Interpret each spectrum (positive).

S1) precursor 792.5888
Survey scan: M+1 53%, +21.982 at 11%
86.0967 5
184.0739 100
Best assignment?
Lipid PC O-38:6 (C46H82NO7P, [M+H]+); chains and positions are not fixed. Confidence 0.94. Retention 524 s. Collision energy 27.5.
Annotated peaks: 184.0739 C5H15NO4P+ | 86.0967 C5H12N+

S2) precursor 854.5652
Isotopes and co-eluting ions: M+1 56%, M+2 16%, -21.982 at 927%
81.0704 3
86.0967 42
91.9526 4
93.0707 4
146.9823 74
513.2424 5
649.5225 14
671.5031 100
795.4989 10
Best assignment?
Likely formula C48H82NO8P ([M+Na]+, ion C48H82NNaO8P+). Class: Glycerophospholipids. Confidence 0.94. Retention 524 s. Collision energy 27.5.
Annotated peaks: 795.4989 C45H73NaO8P+ loss of C3H9N | 513.2424 C27H39NaO6P+ | 146.9823 C2H5NaO4P+ | 93.0707 C7H9+ | 86.0967 C5H12N+

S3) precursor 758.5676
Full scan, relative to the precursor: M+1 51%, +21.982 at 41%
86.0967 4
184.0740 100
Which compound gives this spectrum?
Lipid PC 34:2 (C42H80NO8P, [M+H]+); chains and positions are not fixed. Confidence 0.99. Retention 524 s. Collision energy 27.5.
Annotated peaks: 184.0740 C5H15NO4P+ | 86.0967 C5H12N+

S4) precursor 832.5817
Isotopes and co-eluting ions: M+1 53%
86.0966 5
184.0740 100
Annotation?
Likely formula C48H82NO8P ([M+H]+, ion C48H83NO8P+). Class: Glycerophospholipids. Confidence 0.99. Retention 517 s. Collision energy 27.5.
Annotated peaks: 184.0740 C5H15NO4P+ | 86.0966 C5H12N+

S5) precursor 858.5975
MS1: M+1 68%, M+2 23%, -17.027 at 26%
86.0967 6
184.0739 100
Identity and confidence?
[M+H]+ of PC 42:8, C50H84NO8P (rule-based lipid annotation). Retention 518 s. Collision energy 27.5.
Annotated peaks: 184.0739 C5H15NO4P+ | 86.0967 C5H12N+

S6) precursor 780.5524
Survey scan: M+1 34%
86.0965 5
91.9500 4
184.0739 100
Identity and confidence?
[M+H]+ of PC 36:5, C44H78NO8P (rule-based lipid annotation). Sum composition; the individual chains are not resolved. Retention 518 s. Collision energy 27.5.
Annotated peaks: 184.0739 C5H15NO4P+ | 86.0965 C5H12N+

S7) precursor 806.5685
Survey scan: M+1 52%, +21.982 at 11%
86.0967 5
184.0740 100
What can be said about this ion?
PC 38:6, C46H80NO8P, [M+H]+; phosphatidylcholine by its class-specific fragments. Retention 524 s. Collision energy 27.5.
Annotated peaks: 184.0740 C5H15NO4P+ | 86.0967 C5H12N+

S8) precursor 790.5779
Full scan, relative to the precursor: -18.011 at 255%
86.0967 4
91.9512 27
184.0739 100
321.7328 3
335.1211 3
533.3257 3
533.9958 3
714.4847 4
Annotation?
Lipid: PC O-38:7 (C46H80NO7P, [M+H]+). Only the total of carbons and double bonds is known. Retention 521 s. Collision energy 27.5.
Annotated peaks: 184.0739 C5H15NO4P+ | 86.0967 C5H12N+

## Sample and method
Source: Mus musculus
MS platform: Thermo Q Exactive Orbitrap
Sample metadata: treatment: vehicle; medium: control diet; material: blood plasma; chromatography: Reversed phase; Thermo Acclaim C30 (150 x 2.1mm,3um); sample source: Plasma; diet: ctrl
Title: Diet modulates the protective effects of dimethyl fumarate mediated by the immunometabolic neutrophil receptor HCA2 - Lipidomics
